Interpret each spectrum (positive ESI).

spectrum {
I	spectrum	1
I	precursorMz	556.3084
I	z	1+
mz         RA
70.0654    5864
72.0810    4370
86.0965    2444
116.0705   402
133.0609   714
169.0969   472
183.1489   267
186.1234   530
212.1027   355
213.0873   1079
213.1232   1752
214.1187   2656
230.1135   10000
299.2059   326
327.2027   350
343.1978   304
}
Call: C24H42N7O8+; most likely C24H41N7O8 as [M+H]+. No structure assigned. Likely class: Polypeptides. Estimated probability 0.98. RT 145 s.
Annotated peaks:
70.0654 = C4H8N+
72.0810 = C4H10N+
86.0965 = C5H12N+
116.0705 = C5H10NO2+
133.0609 = C4H9N2O3+
169.0969 = C8H13N2O2+
186.1234 = C8H16N3O2+
213.1232 = C10H17N2O3+
214.1187 = C9H16N3O3+
230.1135 = C9H16N3O4+

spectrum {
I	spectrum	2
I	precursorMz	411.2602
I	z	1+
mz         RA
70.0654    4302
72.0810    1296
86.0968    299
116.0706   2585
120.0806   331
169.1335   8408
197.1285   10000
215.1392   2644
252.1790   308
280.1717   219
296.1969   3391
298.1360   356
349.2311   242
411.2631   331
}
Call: C20H35N4O5+; most likely C20H34N4O5 as [M+H]+. No structure assigned. Estimated probability 0.99. RT 145 s.
Annotated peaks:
70.0654 = C4H8N+
72.0810 = C4H10N+
116.0706 = C5H10NO2+
169.1335 = C9H17N2O+
197.1285 = C10H17N2O2+
215.1392 = C10H19N2O3+
296.1969 = C15H26N3O3+
411.2631 = C20H35N4O5+ precursor
Structure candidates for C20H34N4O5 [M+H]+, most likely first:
0.21 CC(C)C(N)C(=O)N1CCCC1C(=O)NC(C(=O)N1CCCC1C(=O)O)C(C)C (in silico)
0.04 Pro-Val-Val-Pro, CC(C)C(NC(=O)C1CCCN1)C(=O)NC(C(=O)N1CCCC1C(=O)O)C(C)C
0.75 other

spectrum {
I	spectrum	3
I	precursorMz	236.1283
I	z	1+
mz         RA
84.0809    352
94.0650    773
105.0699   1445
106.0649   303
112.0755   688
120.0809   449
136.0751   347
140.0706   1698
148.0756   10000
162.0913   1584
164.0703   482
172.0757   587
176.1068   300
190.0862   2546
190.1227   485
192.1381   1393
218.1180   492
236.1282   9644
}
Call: The ion is C13H18NO3+. Estimated probability 0.99. RT 146 s.
Annotated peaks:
94.0650 = C6H8N+
105.0699 = C8H9+
112.0755 = C6H10NO+
120.0809 = C8H10N+
140.0706 = C7H10NO2+
148.0756 = C9H10NO+
162.0913 = C10H12NO+
164.0703 = C9H10NO2+
172.0757 = C11H10NO+
190.0862 = C11H12NO2+
190.1227 = C12H16NO+
192.1381 = C12H18NO+
218.1180 = C13H16NO2+
236.1282 = C13H18NO3+ precursor

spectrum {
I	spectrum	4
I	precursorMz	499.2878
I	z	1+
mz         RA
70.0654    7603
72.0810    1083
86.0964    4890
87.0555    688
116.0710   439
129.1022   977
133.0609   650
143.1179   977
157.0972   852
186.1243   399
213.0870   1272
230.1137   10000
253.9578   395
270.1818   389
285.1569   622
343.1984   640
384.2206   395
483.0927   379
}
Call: C22H39N6O7+; most likely C22H38N6O7 as [M+H]+. No structure assigned. Estimated probability 0.99. RT 147 s.
Annotated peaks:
70.0654 = C4H8N+
72.0810 = C4H10N+
86.0964 = C5H12N+
87.0555 = C3H7N2O+
116.0710 = C5H10NO2+
129.1022 = C6H13N2O+
133.0609 = C4H9N2O3+
143.1179 = C7H15N2O+
157.0972 = C7H13N2O2+
213.0870 = C9H13N2O4+
230.1137 = C9H16N3O4+
343.1984 = C15H27N4O5+

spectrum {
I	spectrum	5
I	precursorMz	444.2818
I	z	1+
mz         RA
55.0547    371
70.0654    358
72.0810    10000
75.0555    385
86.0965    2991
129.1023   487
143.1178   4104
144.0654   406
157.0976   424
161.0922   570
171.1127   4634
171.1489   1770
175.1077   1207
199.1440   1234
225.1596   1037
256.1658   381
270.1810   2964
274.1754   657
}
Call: C20H38N5O6+; most likely C20H37N5O6 as [M+H]+. No structure assigned. Estimated probability 0.99. RT 147 s.
Annotated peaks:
72.0810 = C4H10N+
86.0965 = C5H12N+
129.1023 = C6H13N2O+
143.1178 = C7H15N2O+
144.0654 = C6H10NO3+
157.0976 = C7H13N2O2+
161.0922 = C6H13N2O3+
171.1127 = C8H15N2O2+
171.1489 = C9H19N2O+
175.1077 = C7H15N2O3+
199.1440 = C10H19N2O2+
225.1596 = C12H21N2O2+
270.1810 = C13H24N3O3+
274.1754 = C12H24N3O4+

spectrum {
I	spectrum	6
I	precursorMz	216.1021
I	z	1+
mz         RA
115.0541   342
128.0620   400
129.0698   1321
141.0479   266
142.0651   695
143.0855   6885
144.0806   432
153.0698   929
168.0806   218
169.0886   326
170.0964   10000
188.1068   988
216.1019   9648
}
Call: C13H14NO2+; most likely C13H13NO2 as [M+H]+. No structure assigned. Estimated probability 0.86. RT 149 s.
Annotated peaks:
129.0698 = C10H9+
142.0651 = C10H8N+
143.0855 = C11H11+
144.0806 = C10H10N+
153.0698 = C12H9+
170.0964 = C12H12N+
188.1068 = C12H14NO+
216.1019 = C13H14NO2+ precursor

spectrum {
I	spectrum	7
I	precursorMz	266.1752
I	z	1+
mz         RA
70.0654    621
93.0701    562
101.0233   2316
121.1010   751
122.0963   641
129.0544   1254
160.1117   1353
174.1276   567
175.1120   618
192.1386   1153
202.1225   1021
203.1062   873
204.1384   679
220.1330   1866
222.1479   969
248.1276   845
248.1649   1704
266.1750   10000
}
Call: The ion is C15H24NO3+. Estimated probability 0.99. RT 150 s.
Annotated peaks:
70.0654 = C4H8N+
93.0701 = C7H9+
101.0233 = C4H5O3+
121.1010 = C9H13+
122.0963 = C8H12N+
129.0544 = C6H9O3+
160.1117 = C11H14N+
174.1276 = C12H16N+
175.1120 = C12H15O+
192.1386 = C12H18NO+
202.1225 = C13H16NO+
203.1062 = C13H15O2+
204.1384 = C13H18NO+
220.1330 = C13H18NO2+
222.1479 = C13H20NO2+
248.1649 = C15H22NO2+
266.1750 = C15H24NO3+ precursor

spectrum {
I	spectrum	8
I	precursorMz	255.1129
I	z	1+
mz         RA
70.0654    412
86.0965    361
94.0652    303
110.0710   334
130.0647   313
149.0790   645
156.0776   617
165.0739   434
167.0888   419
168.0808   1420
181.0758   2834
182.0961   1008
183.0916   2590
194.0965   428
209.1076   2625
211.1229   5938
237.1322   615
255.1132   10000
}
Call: C15H15N2O2+; most likely C15H14N2O2 as [M+H]+. No structure assigned. Estimated probability 0.79. RT 150 s.
Annotated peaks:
70.0654 = C4H8N+
94.0652 = C6H8N+
130.0647 = C9H8N+
168.0808 = C12H10N+
181.0758 = C12H9N2+
182.0961 = C13H12N+
183.0916 = C12H11N2+
194.0965 = C14H12N+
209.1076 = C14H13N2+
211.1229 = C14H15N2+
255.1132 = C15H15N2O2+ precursor

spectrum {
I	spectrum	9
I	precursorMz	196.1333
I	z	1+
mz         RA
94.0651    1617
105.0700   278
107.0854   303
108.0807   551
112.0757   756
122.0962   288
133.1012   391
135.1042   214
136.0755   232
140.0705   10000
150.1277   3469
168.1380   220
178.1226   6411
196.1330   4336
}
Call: The ion is C11H18NO2+. Estimated probability 1.00. RT 150 s.
Annotated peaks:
94.0651 = C6H8N+
108.0807 = C7H10N+
112.0757 = C6H10NO+
140.0705 = C7H10NO2+
150.1277 = C10H16N+
178.1226 = C11H16NO+
196.1330 = C11H18NO2+ precursor

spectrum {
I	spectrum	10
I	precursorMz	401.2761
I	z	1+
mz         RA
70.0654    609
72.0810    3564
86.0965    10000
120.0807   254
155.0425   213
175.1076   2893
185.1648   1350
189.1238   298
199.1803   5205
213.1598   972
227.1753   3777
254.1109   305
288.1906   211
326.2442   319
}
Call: C19H37N4O5+; most likely C19H36N4O5 as [M+H]+. No structure assigned. Estimated probability 0.99. RT 153 s.
Annotated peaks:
70.0654 = C4H8N+
72.0810 = C4H10N+
86.0965 = C5H12N+
175.1076 = C7H15N2O3+
185.1648 = C10H21N2O+
199.1803 = C11H23N2O+
213.1598 = C11H21N2O2+
227.1753 = C12H23N2O2+

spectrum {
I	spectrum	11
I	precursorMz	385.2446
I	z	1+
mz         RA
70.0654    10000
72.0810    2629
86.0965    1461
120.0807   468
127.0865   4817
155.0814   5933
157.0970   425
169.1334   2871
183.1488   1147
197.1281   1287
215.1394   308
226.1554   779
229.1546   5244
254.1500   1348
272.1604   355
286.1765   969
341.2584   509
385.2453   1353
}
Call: C18H33N4O5+; most likely C18H32N4O5 as [M+H]+. No structure assigned. Estimated probability 0.96. RT 153 s.
Annotated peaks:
70.0654 = C4H8N+
72.0810 = C4H10N+
86.0965 = C5H12N+
120.0807 = C8H10N+
127.0865 = C6H11N2O+
155.0814 = C7H11N2O2+
157.0970 = C7H13N2O2+
169.1334 = C9H17N2O+
183.1488 = C10H19N2O+
197.1281 = C10H17N2O2+
226.1554 = C11H20N3O2+
229.1546 = C11H21N2O3+
254.1500 = C12H20N3O3+
286.1765 = C13H24N3O4+
385.2453 = C18H33N4O5+ precursor

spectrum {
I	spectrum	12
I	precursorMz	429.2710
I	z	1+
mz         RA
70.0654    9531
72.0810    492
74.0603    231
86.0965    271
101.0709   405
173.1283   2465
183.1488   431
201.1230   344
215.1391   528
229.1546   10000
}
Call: C20H37N4O6+; most likely C20H36N4O6 as [M+H]+. No structure assigned. Estimated probability 0.99. RT 153 s.
Annotated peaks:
70.0654 = C4H8N+
72.0810 = C4H10N+
101.0709 = C4H9N2O+
173.1283 = C8H17N2O2+
183.1488 = C10H19N2O+
215.1391 = C10H19N2O3+
229.1546 = C11H21N2O3+
Structure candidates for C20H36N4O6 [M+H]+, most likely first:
0.09 CCC(C)C(NC(=O)C1CCCN1C(=O)C(NC(=O)C(N)C(C)O)C(C)C)C(=O)O (in silico)
0.03 CC(C)CC(NC(=O)C1CCCN1C(=O)C(NC(=O)C(N)C(C)O)C(C)C)C(=O)O (in silico)
0.88 other

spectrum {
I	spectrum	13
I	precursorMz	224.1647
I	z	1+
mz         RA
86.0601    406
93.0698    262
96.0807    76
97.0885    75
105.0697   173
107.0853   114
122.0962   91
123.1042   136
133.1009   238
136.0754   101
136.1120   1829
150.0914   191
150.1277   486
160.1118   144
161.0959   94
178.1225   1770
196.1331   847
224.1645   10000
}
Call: The ion is C13H22NO2+. Estimated probability 0.99. RT 154 s.
Annotated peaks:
86.0601 = C4H8NO+
93.0698 = C7H9+
96.0807 = C6H10N+
105.0697 = C8H9+
107.0853 = C8H11+
122.0962 = C8H12N+
133.1009 = C10H13+
136.0754 = C8H10NO+
136.1120 = C9H14N+
150.0914 = C9H12NO+
150.1277 = C10H16N+
160.1118 = C11H14N+
161.0959 = C11H13O+
178.1225 = C11H16NO+
196.1331 = C11H18NO2+
224.1645 = C13H22NO2+ precursor

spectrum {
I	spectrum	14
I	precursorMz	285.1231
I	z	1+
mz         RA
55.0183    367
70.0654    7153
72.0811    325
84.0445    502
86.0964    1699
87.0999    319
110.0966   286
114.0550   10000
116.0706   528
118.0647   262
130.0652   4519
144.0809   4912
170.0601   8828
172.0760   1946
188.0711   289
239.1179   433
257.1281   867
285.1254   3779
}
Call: The ion is C16H17N2O3+. Likely class: Carboxylic acids and derivatives. Estimated probability 0.99. RT 155 s.
Annotated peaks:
70.0654 = C4H8N+
84.0445 = C4H6NO+
114.0550 = C5H8NO2+
116.0706 = C5H10NO2+
130.0652 = C9H8N+
144.0809 = C10H10N+
170.0601 = C11H8NO+
172.0760 = C11H10NO+
239.1179 = C15H15N2O+
257.1281 = C15H17N2O2+
285.1254 = C16H17N2O3+ precursor

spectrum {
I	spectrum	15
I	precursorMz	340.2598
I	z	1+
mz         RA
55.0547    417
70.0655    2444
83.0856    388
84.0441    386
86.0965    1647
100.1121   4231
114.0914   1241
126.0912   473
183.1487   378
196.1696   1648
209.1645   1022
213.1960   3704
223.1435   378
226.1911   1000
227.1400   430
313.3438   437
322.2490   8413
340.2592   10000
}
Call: C18H34N3O3+; most likely C18H33N3O3 as [M+H]+. No structure assigned. Estimated probability 0.88. RT 158 s.
Annotated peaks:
55.0547 = C4H7+
70.0655 = C4H8N+
83.0856 = C6H11+
84.0441 = C4H6NO+
86.0965 = C5H12N+
100.1121 = C6H14N+
114.0914 = C6H12NO+
126.0912 = C7H12NO+
183.1487 = C10H19N2O+
196.1696 = C12H22NO+
209.1645 = C12H21N2O+
213.1960 = C12H25N2O+
223.1435 = C12H19N2O2+
226.1911 = C12H24N3O+
227.1400 = C11H19N2O3+
322.2490 = C18H32N3O2+
340.2592 = C18H34N3O3+ precursor
Structure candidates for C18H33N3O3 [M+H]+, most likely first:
0.17 O=C1CCCCCNC(=O)CCCCC(=O)NCCCCCCN1 (in silico)
0.12 O=C1CCCCCNC(=O)CCCCCNC(=O)CCCCCN1
0.71 other

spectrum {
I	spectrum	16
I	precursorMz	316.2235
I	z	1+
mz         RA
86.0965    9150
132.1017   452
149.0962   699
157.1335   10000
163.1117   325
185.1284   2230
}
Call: C15H30N3O4+; most likely C15H29N3O4 as [M+H]+. No structure assigned. Estimated probability 0.99. RT 159 s.
Annotated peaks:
86.0965 = C5H12N+
132.1017 = C6H14NO2+
149.0962 = C10H13O+
157.1335 = C8H17N2O+
185.1284 = C9H17N2O2+
Structure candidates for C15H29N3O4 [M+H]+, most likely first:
0.08 Ala-Ile-Ile, CCC(C)C(NC(=O)C(NC(=O)C(C)N)C(C)CC)C(=O)O
0.06 Ala-Ile-Leu, CCC(C)C(NC(=O)C(C)N)C(=O)NC(CC(C)C)C(=O)O
0.05 Ala-Leu-Ile, CCC(C)C(NC(=O)C(CC(C)C)NC(=O)C(C)N)C(=O)O
0.03 Ala-Leu-Leu, CC(C)CC(NC(=O)C(CC(C)C)NC(=O)C(C)N)C(=O)O
0.78 other

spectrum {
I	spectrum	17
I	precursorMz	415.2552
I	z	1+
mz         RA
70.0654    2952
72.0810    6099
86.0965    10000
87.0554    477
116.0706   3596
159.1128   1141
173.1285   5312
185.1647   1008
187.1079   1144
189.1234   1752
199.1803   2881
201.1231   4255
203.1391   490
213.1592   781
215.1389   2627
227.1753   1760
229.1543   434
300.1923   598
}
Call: C19H35N4O6+; most likely C19H34N4O6 as [M+H]+. No structure assigned. Estimated probability 0.98. RT 160 s.
Annotated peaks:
70.0654 = C4H8N+
72.0810 = C4H10N+
86.0965 = C5H12N+
87.0554 = C3H7N2O+
116.0706 = C5H10NO2+
159.1128 = C7H15N2O2+
173.1285 = C8H17N2O2+
185.1647 = C10H21N2O+
187.1079 = C8H15N2O3+
189.1234 = C8H17N2O3+
199.1803 = C11H23N2O+
201.1231 = C9H17N2O3+
203.1391 = C9H19N2O3+
213.1592 = C11H21N2O2+
215.1389 = C10H19N2O3+
227.1753 = C12H23N2O2+
229.1543 = C11H21N2O3+
300.1923 = C14H26N3O4+

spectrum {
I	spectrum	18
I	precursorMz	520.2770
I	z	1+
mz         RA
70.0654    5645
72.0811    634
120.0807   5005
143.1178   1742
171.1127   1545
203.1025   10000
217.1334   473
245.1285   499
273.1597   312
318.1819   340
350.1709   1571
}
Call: C25H38N5O7+; most likely C25H37N5O7 as [M+H]+. No structure assigned. Estimated probability 1.00. RT 160 s.
Annotated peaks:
70.0654 = C4H8N+
72.0811 = C4H10N+
120.0807 = C8H10N+
143.1178 = C7H15N2O+
171.1127 = C8H15N2O2+
203.1025 = C8H15N2O4+
217.1334 = C13H17N2O+
245.1285 = C14H17N2O2+
350.1709 = C17H24N3O5+
Structure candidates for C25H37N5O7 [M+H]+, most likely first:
0.14 CC(N)C(=O)NC(C(=O)NC(Cc1ccccc1)C(=O)N1CCCC1C(=O)NC(CO)C(=O)O)C(C)C (in silico)
0.86 other

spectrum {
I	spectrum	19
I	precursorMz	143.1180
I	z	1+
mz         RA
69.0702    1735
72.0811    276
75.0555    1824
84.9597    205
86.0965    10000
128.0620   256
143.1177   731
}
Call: The ion is C7H15N2O+. May be an in-source fragment. Estimated probability 1.00. RT 162 s.
Annotated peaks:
69.0702 = C5H9+
75.0555 = C2H7N2O+
86.0965 = C5H12N+
143.1177 = C7H15N2O+ precursor

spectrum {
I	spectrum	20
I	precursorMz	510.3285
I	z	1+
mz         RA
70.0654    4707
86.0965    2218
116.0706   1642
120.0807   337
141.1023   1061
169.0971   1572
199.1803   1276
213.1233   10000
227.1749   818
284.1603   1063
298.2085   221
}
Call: C25H44N5O6+; most likely C25H43N5O6 as [M+H]+. No structure assigned. Estimated probability 1.00. RT 163 s.
Annotated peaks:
70.0654 = C4H8N+
86.0965 = C5H12N+
116.0706 = C5H10NO2+
141.1023 = C7H13N2O+
169.0971 = C8H13N2O2+
199.1803 = C11H23N2O+
213.1233 = C10H17N2O3+
227.1749 = C12H23N2O2+
284.1603 = C13H22N3O4+

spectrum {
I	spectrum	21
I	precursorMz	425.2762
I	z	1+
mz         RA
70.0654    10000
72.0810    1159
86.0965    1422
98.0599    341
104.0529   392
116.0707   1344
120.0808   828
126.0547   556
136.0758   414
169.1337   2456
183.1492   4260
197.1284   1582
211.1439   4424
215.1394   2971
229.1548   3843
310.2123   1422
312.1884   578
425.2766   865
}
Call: C21H37N4O5+; most likely C21H36N4O5 as [M+H]+. No structure assigned. Estimated probability 0.98. RT 163 s.
Annotated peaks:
70.0654 = C4H8N+
72.0810 = C4H10N+
86.0965 = C5H12N+
116.0707 = C5H10NO2+
120.0808 = C8H10N+
126.0547 = C6H8NO2+
136.0758 = C8H10NO+
169.1337 = C9H17N2O+
183.1492 = C10H19N2O+
197.1284 = C10H17N2O2+
211.1439 = C11H19N2O2+
215.1394 = C10H19N2O3+
229.1548 = C11H21N2O3+
310.2123 = C16H28N3O3+
425.2766 = C21H37N4O5+ precursor
Structure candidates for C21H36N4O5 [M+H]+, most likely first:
0.11 CC(C)CC(N)C(=O)N1CCCC1C(=O)NC(C(=O)N1CCCC1C(=O)O)C(C)C (in silico)
0.03 CCC(C)C(N)C(=O)N1CCCC1C(=O)NC(C(=O)N1CCCC1C(=O)O)C(C)C (in silico)
0.86 other

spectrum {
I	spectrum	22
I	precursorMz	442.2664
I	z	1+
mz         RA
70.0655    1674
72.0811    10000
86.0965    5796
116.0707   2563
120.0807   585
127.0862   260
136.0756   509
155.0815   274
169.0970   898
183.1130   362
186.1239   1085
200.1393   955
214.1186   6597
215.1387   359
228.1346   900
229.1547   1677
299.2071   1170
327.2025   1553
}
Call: C20H36N5O6+; most likely C20H35N5O6 as [M+H]+. No structure assigned. Estimated probability 0.99. RT 163 s.
Annotated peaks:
70.0655 = C4H8N+
72.0811 = C4H10N+
86.0965 = C5H12N+
116.0707 = C5H10NO2+
120.0807 = C8H10N+
136.0756 = C8H10NO+
169.0970 = C8H13N2O2+
186.1239 = C8H16N3O2+
200.1393 = C9H18N3O2+
214.1186 = C9H16N3O3+
228.1346 = C10H18N3O3+
229.1547 = C11H21N2O3+
299.2071 = C14H27N4O3+
327.2025 = C15H27N4O4+

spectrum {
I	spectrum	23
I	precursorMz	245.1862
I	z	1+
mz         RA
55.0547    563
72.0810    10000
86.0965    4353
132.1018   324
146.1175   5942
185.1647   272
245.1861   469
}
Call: C12H25N2O3+; most likely C12H24N2O3 as [M+H]+. No structure assigned. Likely class: Carboxylic acids and derivatives. Estimated probability 1.00. RT 164 s.
Annotated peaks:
55.0547 = C4H7+
72.0810 = C4H10N+
86.0965 = C5H12N+
146.1175 = C7H16NO2+
245.1861 = C12H25N2O3+ precursor

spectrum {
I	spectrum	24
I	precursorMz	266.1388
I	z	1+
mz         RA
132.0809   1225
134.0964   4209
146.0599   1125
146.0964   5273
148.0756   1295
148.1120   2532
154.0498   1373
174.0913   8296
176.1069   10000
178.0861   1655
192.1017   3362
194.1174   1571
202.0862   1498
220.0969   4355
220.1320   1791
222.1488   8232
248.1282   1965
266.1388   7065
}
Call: The ion is C14H20NO4+. Estimated probability 0.99. RT 164 s.
Annotated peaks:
132.0809 = C9H10N+
134.0964 = C9H12N+
146.0599 = C9H8NO+
146.0964 = C10H12N+
148.0756 = C9H10NO+
148.1120 = C10H14N+
154.0498 = C7H8NO3+
174.0913 = C11H12NO+
176.1069 = C11H14NO+
178.0861 = C10H12NO2+
192.1017 = C11H14NO2+
194.1174 = C11H16NO2+
202.0862 = C12H12NO2+
220.0969 = C12H14NO3+
222.1488 = C13H20NO2+
248.1282 = C14H18NO3+
266.1388 = C14H20NO4+ precursor

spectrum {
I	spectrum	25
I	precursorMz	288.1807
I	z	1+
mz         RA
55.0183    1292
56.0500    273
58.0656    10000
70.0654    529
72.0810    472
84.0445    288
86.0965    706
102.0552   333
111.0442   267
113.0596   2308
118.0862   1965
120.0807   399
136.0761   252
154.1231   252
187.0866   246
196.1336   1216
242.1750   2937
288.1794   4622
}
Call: Best ion formula, uncertain: C14H26NO5+. Estimated probability 0.68. RT 164 s.
Annotated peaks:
55.0183 = C3H3O+
58.0656 = C3H8N+
70.0654 = C4H8N+
72.0810 = C4H10N+
86.0965 = C5H12N+
113.0596 = C6H9O2+
118.0862 = C5H12NO2+
196.1336 = C11H18NO2+
242.1750 = C13H24NO3+
288.1794 = C14H26NO5+ precursor

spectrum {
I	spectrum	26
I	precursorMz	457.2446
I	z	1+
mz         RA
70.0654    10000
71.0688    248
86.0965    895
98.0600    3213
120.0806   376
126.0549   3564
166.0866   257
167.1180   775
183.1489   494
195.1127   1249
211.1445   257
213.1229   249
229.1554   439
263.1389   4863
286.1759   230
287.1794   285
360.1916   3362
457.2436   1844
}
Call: C24H33N4O5+; most likely C24H32N4O5 as [M+H]+. No structure assigned. Likely class: Polypeptides. Estimated probability 0.98. RT 165 s.
Annotated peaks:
70.0654 = C4H8N+
86.0965 = C5H12N+
98.0600 = C5H8NO+
126.0549 = C6H8NO2+
167.1180 = C9H15N2O+
183.1489 = C10H19N2O+
195.1127 = C10H15N2O2+
229.1554 = C11H21N2O3+
263.1389 = C14H19N2O3+
360.1916 = C19H26N3O4+
457.2436 = C24H33N4O5+ precursor
Structure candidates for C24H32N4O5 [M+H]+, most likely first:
0.22 O=C(O)C(Cc1ccccc1)NC(=O)C1CCCN1C(=O)C1CCCN1C(=O)C1CCCN1 (in silico)
0.78 other

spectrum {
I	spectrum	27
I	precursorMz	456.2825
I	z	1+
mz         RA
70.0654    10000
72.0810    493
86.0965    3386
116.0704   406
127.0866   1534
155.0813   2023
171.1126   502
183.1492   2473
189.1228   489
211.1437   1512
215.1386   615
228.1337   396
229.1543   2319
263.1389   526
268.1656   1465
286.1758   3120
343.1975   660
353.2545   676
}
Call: C21H38N5O6+; most likely C21H37N5O6 as [M+H]+. No structure assigned. Estimated probability 0.96. RT 165 s.
Annotated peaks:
70.0654 = C4H8N+
72.0810 = C4H10N+
86.0965 = C5H12N+
116.0704 = C5H10NO2+
127.0866 = C6H11N2O+
155.0813 = C7H11N2O2+
171.1126 = C8H15N2O2+
183.1492 = C10H19N2O+
189.1228 = C8H17N2O3+
211.1437 = C11H19N2O2+
215.1386 = C10H19N2O3+
229.1543 = C11H21N2O3+
263.1389 = C14H19N2O3+
268.1656 = C13H22N3O3+
286.1758 = C13H24N3O4+
343.1975 = C15H27N4O5+
353.2545 = C18H33N4O3+

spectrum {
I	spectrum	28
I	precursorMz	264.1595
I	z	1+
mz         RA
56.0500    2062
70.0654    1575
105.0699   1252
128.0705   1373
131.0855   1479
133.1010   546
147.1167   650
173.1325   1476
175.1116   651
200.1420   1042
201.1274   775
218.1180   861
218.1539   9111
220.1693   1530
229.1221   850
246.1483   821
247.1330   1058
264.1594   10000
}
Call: The ion is C15H22NO3+. Estimated probability 0.99. RT 165 s.
Annotated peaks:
56.0500 = C3H6N+
70.0654 = C4H8N+
105.0699 = C8H9+
128.0705 = C6H10NO2+
131.0855 = C10H11+
133.1010 = C10H13+
147.1167 = C11H15+
173.1325 = C13H17+
175.1116 = C12H15O+
201.1274 = C14H17O+
218.1180 = C13H16NO2+
218.1539 = C14H20NO+
220.1693 = C14H22NO+
229.1221 = C15H17O2+
246.1483 = C15H20NO2+
247.1330 = C15H19O3+
264.1594 = C15H22NO3+ precursor

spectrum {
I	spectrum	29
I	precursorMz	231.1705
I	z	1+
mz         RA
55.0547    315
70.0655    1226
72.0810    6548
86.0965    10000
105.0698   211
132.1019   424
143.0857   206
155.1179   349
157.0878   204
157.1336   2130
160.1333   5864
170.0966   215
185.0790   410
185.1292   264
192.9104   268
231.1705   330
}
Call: C11H23N2O3+; most likely C11H22N2O3 as [M+H]+. No structure assigned. Estimated probability 0.94. RT 166 s.
Annotated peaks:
70.0655 = C4H8N+
72.0810 = C4H10N+
86.0965 = C5H12N+
132.1019 = C6H14NO2+
157.1336 = C8H17N2O+
160.1333 = C8H18NO2+
231.1705 = C11H23N2O3+ precursor

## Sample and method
Source given for the study: environmental samples
MS platform: Q Exactive
This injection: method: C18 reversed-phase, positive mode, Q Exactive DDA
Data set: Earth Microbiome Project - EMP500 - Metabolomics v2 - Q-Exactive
